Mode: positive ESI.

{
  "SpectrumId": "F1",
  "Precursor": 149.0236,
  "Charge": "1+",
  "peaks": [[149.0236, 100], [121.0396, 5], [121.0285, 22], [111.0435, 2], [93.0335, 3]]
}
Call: The ion is C8H5O3+. Estimated probability 1.00. Retention time: 9.6 min. Energy setting: 30.
Peak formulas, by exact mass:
- 93.0335 C6H5O+ (loss of C2O2)
- 121.0285 C7H5O2+ (loss of CO)
- 149.0236 C8H5O3+ precursor

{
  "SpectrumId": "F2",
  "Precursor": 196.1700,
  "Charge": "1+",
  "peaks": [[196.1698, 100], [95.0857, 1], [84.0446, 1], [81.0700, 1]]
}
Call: The ion is C12H22NO+. Estimated probability 1.00. Retention time: 9.6 min. Energy setting: 30.
Peak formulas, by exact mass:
- 81.0700 C6H9+
- 84.0446 C4H6NO+
- 95.0857 C7H11+
- 196.1698 C12H22NO+ precursor

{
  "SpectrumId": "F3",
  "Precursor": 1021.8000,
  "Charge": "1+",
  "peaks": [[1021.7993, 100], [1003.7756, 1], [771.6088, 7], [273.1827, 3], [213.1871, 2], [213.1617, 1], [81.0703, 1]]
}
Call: Unknown. Retention time: 9.6 min. Energy setting: 30.

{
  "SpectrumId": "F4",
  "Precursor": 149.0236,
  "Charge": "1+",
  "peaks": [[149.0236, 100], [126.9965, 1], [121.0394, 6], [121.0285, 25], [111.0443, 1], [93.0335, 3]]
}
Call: The ion is C8H5O3+. Estimated probability 1.00. Retention time: 9.6 min. Energy setting: 30.
Peak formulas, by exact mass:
- 93.0335 C6H5O+ (loss of C2O2)
- 121.0285 C7H5O2+ (loss of CO)
- 149.0236 C8H5O3+ precursor

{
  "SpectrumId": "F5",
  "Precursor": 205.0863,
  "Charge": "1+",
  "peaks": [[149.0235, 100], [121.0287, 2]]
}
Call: The ion is C12H13O3+. Estimated probability 0.95. Retention time: 9.6 min. Energy setting: 30.
Peak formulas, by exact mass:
- 149.0235 C8H5O3+ (loss of C4H8)
Chance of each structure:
- 4-acetyl-2-prop-2-enoxybenzaldehyde, C=CCOc1cc(C(C)=O)ccc1C=O as [M+H]+: 7%
- Monobutyl phthalate, CCCCOC(=O)c1ccccc1C(=O)O as [M+H-H2O]+: 3%
- 5'-methylspiro[2-benzofuran-3,2'-oxolane]-1-one, CC1CCC2(OC(=O)c3ccccc32)O1 as [M+H]+: 3%
- other: 87%

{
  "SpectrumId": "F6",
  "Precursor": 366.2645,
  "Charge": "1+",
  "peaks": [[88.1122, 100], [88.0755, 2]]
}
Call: Tentative composition C21H36NO4+. Estimated probability 0.76. Retention time: 9.6 min. Energy setting: 30.
Peak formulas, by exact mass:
- 88.1122 C5H14N+

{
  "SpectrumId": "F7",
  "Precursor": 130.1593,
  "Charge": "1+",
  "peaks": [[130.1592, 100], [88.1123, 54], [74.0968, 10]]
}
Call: The ion is C8H20N+. Estimated probability 1.00. Retention time: 9.6 min. Energy setting: 30.
Peak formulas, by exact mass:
- 74.0968 C4H12N+ (loss of C4H8)
- 88.1123 C5H14N+ (loss of C3H6)
- 130.1592 C8H20N+ precursor

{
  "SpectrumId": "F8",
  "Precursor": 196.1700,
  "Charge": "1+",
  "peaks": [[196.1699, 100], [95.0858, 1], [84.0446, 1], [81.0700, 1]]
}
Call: The ion is C12H22NO+. Estimated probability 1.00. Retention time: 9.6 min. Energy setting: 30.
Peak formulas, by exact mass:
- 81.0700 C6H9+
- 84.0446 C4H6NO+
- 95.0858 C7H11+
- 196.1699 C12H22NO+ precursor

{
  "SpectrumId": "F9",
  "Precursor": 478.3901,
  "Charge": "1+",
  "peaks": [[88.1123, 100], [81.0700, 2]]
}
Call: The ion is C29H52NO4+. Estimated probability 0.99. Retention time: 9.6 min. Energy setting: 30.
Peak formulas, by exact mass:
- 88.1123 C5H14N+

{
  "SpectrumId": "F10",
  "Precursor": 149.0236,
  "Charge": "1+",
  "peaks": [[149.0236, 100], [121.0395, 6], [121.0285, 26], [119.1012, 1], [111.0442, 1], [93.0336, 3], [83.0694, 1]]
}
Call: The ion is C8H5O3+. Estimated probability 1.00. Retention time: 9.6 min. Energy setting: 30.
Peak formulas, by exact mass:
- 93.0336 C6H5O+ (loss of C2O2)
- 121.0285 C7H5O2+ (loss of CO)
- 149.0236 C8H5O3+ precursor

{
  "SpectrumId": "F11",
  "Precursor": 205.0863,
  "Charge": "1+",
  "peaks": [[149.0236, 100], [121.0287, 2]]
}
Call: The ion is C12H13O3+. Estimated probability 0.96. Retention time: 9.6 min. Energy setting: 30.
Peak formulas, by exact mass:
- 149.0236 C8H5O3+ (loss of C4H8)

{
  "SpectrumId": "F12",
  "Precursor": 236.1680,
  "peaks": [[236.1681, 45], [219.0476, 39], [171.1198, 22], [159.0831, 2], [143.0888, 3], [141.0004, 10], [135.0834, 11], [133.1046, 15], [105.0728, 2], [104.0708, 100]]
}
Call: No confident match or formula. Retention time: 9.7 min. Energy setting: 30.

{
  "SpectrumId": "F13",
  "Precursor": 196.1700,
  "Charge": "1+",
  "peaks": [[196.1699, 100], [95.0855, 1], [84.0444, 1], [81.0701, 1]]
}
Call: The ion is C12H22NO+. Estimated probability 1.00. Retention time: 9.7 min. Energy setting: 30.
Peak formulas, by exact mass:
- 81.0701 C6H9+
- 84.0444 C4H6NO+
- 95.0855 C7H11+
- 196.1699 C12H22NO+ precursor

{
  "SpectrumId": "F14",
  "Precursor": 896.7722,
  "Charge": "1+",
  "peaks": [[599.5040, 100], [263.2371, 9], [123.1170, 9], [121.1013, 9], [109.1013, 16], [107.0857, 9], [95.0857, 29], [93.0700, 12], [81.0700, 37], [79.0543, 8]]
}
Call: Level 3: TG 54:6 | C57H98O6 | [M+NH4]+. Only the total of carbons and double bonds is known. Retention time: 9.7 min. Energy setting: 30.
Peak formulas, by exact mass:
- 79.0543 C6H7+
- 81.0700 C6H9+
- 93.0700 C7H9+
- 95.0857 C7H11+
- 107.0857 C8H11+
- 109.1013 C8H13+
- 121.1013 C9H13+
- 123.1170 C9H15+
- 263.2371 C18H31O+
- 599.5040 C39H67O4+

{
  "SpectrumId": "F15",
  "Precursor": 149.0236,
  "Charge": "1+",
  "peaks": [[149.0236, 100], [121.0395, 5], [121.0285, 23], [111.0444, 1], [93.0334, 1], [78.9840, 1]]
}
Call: The ion is C8H5O3+. Estimated probability 1.00. Retention time: 9.7 min. Energy setting: 30.
Peak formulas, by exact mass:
- 93.0334 C6H5O+ (loss of C2O2)
- 121.0285 C7H5O2+ (loss of CO)
- 149.0236 C8H5O3+ precursor

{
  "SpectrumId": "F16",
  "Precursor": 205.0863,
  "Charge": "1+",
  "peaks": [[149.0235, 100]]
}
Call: The ion is C12H13O3+. Estimated probability 0.96. Retention time: 9.7 min. Energy setting: 30.
Peak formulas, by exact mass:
- 149.0235 C8H5O3+ (loss of C4H8)

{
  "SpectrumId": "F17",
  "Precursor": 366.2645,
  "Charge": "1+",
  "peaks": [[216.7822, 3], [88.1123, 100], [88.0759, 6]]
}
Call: Tentative composition C21H36NO4+. Estimated probability 0.80. Retention time: 9.7 min. Energy setting: 30.
Peak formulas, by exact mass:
- 88.0759 C4H10NO+
- 88.1123 C5H14N+

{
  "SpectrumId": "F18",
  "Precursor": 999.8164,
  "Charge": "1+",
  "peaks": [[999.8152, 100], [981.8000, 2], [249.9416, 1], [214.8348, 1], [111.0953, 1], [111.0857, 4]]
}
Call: Unknown. Retention time: 9.7 min. Energy setting: 30.

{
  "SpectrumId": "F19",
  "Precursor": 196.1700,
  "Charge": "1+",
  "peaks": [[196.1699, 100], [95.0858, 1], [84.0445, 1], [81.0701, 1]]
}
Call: The ion is C12H22NO+. Estimated probability 1.00. Retention time: 9.7 min. Energy setting: 30.
Peak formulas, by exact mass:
- 81.0701 C6H9+
- 84.0445 C4H6NO+
- 95.0858 C7H11+
- 196.1699 C12H22NO+ precursor

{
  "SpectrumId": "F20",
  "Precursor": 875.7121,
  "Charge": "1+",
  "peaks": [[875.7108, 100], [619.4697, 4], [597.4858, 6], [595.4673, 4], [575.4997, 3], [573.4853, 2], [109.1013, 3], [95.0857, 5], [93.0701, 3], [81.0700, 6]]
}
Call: Likely formula C55H96O6 ([M+Na]+, ion C55H96NaO6+). Estimated probability 0.98. Retention time: 9.7 min. Energy setting: 30.
Peak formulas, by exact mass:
- 81.0700 C6H9+
- 93.0701 C7H9+
- 95.0857 C7H11+
- 109.1013 C8H13+
- 573.4853 C35H66NaO4+
- 597.4858 C37H66NaO4+
- 619.4697 C39H64NaO4+
- 875.7108 C55H96NaO6+ precursor

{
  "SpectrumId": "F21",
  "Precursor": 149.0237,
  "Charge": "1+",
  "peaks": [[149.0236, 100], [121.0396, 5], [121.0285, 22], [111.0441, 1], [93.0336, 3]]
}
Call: The ion is C8H5O3+. Estimated probability 1.00. Retention time: 9.7 min. Energy setting: 30.
Peak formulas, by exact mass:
- 93.0336 C6H5O+ (loss of C2O2)
- 121.0285 C7H5O2+ (loss of CO)
- 149.0236 C8H5O3+ precursor

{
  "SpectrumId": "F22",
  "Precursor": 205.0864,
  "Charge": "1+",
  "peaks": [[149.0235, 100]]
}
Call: The ion is C12H13O3+. Estimated probability 0.96. Retention time: 9.7 min. Energy setting: 30.
Peak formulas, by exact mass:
- 149.0235 C8H5O3+ (loss of C4H8)
Chance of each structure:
- 4-acetyl-2-prop-2-enoxybenzaldehyde, C=CCOc1cc(C(C)=O)ccc1C=O as [M+H]+: 7%
- Monobutyl phthalate, CCCCOC(=O)c1ccccc1C(=O)O as [M+H-H2O]+: 4%
- other: 89%

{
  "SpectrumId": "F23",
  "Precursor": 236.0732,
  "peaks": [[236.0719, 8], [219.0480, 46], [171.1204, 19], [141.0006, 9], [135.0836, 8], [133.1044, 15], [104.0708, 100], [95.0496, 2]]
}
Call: No annotation. Retention time: 9.7 min. Energy setting: 30.

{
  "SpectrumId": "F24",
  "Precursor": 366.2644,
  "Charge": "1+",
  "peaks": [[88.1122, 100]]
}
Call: Tentative composition C21H36NO4+. Estimated probability 0.74. Retention time: 9.7 min. Energy setting: 30.
Peak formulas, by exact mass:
- 88.1122 C5H14N+

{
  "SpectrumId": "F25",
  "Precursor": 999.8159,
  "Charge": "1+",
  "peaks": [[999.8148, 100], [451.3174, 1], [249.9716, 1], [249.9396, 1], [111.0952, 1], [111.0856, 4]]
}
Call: Unknown. Retention time: 9.7 min. Energy setting: 30.

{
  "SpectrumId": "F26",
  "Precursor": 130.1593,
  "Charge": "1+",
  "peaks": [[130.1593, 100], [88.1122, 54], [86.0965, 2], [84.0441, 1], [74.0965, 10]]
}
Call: The ion is C8H20N+. Likely class: Organonitrogen compounds. Estimated probability 1.00. Retention time: 9.7 min. Energy setting: 30.
Peak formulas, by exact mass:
- 74.0965 C4H12N+ (loss of C4H8)
- 88.1122 C5H14N+ (loss of C3H6)
- 130.1593 C8H20N+ precursor

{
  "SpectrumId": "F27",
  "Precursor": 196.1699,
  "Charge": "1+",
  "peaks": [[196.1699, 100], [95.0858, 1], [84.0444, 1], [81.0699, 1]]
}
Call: The ion is C12H22NO+. Estimated probability 1.00. Retention time: 9.7 min. Energy setting: 30.
Peak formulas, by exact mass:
- 81.0699 C6H9+
- 84.0444 C4H6NO+
- 95.0858 C7H11+
- 196.1699 C12H22NO+ precursor

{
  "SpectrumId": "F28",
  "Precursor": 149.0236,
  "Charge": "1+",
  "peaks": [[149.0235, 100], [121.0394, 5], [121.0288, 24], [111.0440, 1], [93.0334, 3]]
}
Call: The ion is C8H5O3+. Estimated probability 1.00. Retention time: 9.8 min. Energy setting: 30.
Peak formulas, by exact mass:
- 93.0334 C6H5O+ (loss of C2O2)
- 121.0288 C7H5O2+ (loss of CO)
- 149.0235 C8H5O3+ precursor

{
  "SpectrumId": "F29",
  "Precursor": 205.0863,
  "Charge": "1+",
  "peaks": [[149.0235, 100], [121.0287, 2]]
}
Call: The ion is C12H13O3+. Estimated probability 0.96. Retention time: 9.8 min. Energy setting: 30.
Peak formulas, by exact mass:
- 149.0235 C8H5O3+ (loss of C4H8)
Chance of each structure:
- 4-acetyl-2-prop-2-enoxybenzaldehyde, C=CCOc1cc(C(C)=O)ccc1C=O as [M+H]+: 7%
- Monobutyl phthalate, CCCCOC(=O)c1ccccc1C(=O)O as [M+H-H2O]+: 4%
- 5'-methylspiro[2-benzofuran-3,2'-oxolane]-1-one, CC1CCC2(OC(=O)c3ccccc32)O1 as [M+H]+: 3%
- other: 86%

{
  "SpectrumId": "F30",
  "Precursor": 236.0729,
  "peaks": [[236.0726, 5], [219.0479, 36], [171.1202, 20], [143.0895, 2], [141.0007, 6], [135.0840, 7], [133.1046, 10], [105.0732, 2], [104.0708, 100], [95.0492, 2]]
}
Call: No confident match or formula. Retention time: 9.8 min. Energy setting: 30.

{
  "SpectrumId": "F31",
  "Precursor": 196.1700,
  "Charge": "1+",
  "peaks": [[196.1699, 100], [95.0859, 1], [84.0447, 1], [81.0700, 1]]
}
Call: The ion is C12H22NO+. Estimated probability 1.00. Retention time: 9.8 min. Energy setting: 30.
Peak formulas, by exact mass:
- 81.0700 C6H9+
- 84.0447 C4H6NO+
- 95.0859 C7H11+
- 196.1699 C12H22NO+ precursor

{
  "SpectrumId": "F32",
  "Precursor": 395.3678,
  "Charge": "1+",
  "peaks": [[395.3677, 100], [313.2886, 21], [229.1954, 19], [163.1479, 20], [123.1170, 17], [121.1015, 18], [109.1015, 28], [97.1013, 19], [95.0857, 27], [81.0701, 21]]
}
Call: The ion is C29H47+. Likely class: Steroids and steroid derivatives. Possibly formed in the source. Estimated probability 0.99. Retention time: 9.8 min. Energy setting: 30.
Peak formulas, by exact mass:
- 81.0701 C6H9+
- 95.0857 C7H11+
- 97.1013 C7H13+
- 109.1015 C8H13+
- 121.1015 C9H13+
- 123.1170 C9H15+
- 163.1479 C12H19+
- 229.1954 C17H25+
- 313.2886 C23H37+ (loss of C6H10)
- 395.3677 C29H47+ precursor

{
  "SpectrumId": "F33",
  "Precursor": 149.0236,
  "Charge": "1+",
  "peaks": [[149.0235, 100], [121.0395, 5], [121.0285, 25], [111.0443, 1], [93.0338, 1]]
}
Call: The ion is C8H5O3+. Estimated probability 1.00. Retention time: 9.8 min. Energy setting: 30.
Peak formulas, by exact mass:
- 93.0338 C6H5O+ (loss of C2O2)
- 121.0285 C7H5O2+ (loss of CO)
- 149.0235 C8H5O3+ precursor

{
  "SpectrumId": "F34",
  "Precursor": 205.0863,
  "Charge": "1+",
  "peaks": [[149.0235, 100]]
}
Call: The ion is C12H13O3+. Estimated probability 0.97. Retention time: 9.8 min. Energy setting: 30.
Peak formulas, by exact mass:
- 149.0235 C8H5O3+ (loss of C4H8)
Chance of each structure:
- 4-acetyl-2-prop-2-enoxybenzaldehyde, C=CCOc1cc(C(C)=O)ccc1C=O as [M+H]+: 7%
- Monobutyl phthalate, CCCCOC(=O)c1ccccc1C(=O)O as [M+H-H2O]+: 4%
- other: 89%

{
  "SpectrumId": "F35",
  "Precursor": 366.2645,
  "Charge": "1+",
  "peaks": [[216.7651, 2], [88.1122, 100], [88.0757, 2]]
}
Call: Tentative composition C21H36NO4+. Estimated probability 0.78. Retention time: 9.8 min. Energy setting: 30.
Peak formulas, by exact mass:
- 88.1122 C5H14N+

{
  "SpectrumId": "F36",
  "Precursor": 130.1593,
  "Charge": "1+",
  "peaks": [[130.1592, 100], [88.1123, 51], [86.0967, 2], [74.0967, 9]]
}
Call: The ion is C8H20N+. Likely class: Organonitrogen compounds. Estimated probability 1.00. Retention time: 9.8 min. Energy setting: 30.
Peak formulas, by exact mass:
- 74.0967 C4H12N+ (loss of C4H8)
- 88.1123 C5H14N+ (loss of C3H6)
- 130.1592 C8H20N+ precursor

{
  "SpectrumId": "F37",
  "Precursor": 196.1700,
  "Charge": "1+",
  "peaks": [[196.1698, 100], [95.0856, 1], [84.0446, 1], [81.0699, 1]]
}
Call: The ion is C12H22NO+. Estimated probability 1.00. Retention time: 9.8 min. Energy setting: 30.
Peak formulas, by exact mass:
- 81.0699 C6H9+
- 84.0446 C4H6NO+
- 95.0856 C7H11+
- 196.1698 C12H22NO+ precursor

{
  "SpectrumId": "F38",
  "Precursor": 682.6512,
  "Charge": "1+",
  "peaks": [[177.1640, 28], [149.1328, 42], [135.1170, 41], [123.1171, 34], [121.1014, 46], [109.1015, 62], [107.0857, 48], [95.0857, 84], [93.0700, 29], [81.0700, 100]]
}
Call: Likely formula C46H80O2 ([M+NH4]+, ion C46H84NO2+). Estimated probability 0.81. Retention time: 9.8 min. Energy setting: 30.
Peak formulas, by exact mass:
- 81.0700 C6H9+
- 93.0700 C7H9+
- 95.0857 C7H11+
- 107.0857 C8H11+
- 109.1015 C8H13+
- 121.1014 C9H13+
- 123.1171 C9H15+
- 135.1170 C10H15+
- 149.1328 C11H17+
- 177.1640 C13H21+

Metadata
Species: Arabidopsis thaliana
Mass spectrometer: Thermo Q Exactive HF hybrid Orbitrap
Sample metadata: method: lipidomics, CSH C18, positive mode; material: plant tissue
Project: Arabidopsis Nit1 knockout metabolomics
